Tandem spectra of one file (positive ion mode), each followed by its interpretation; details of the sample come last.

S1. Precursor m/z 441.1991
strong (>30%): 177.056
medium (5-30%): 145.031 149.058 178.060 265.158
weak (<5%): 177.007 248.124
C24H28N2O6, seen as [M+H]+; assigned to Diferuloyl putrescine, COc1cc(C=CC(=O)NCCCCNC(=O)C=Cc2ccc(O)c(OC)c2)ccc1O. Likely class: Cinnamic acids and derivatives. Retention 3.7 min.
Peak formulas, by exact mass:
265.158 C19H21O+ (C5H8N2O5 lost)
Possible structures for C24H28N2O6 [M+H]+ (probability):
93% Diferuloyl putrescine, COc1cc(C=CC(=O)NCCCCNC(=O)C=Cc2ccc(O)c(OC)c2)ccc1O
7% not listed

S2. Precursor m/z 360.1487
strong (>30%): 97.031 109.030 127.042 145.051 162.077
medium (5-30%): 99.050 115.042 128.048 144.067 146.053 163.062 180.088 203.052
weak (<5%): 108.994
Composition C12H26NO11+; not identified further. Retention 0.3 min.
Peak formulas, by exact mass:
162.077 C6H12NO4+ (C6H14O7 lost)
180.088 C6H14NO5+ (C6H12O6 lost)

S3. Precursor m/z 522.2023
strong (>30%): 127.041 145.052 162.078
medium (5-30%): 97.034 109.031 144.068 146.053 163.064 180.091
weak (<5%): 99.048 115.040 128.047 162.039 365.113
Composition C18H36NO16+; not identified further. Retention 0.3 min.
Peak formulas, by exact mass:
115.040 C5H7O3+

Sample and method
Source given for the study: animalia
Instrument: maXis
Preparation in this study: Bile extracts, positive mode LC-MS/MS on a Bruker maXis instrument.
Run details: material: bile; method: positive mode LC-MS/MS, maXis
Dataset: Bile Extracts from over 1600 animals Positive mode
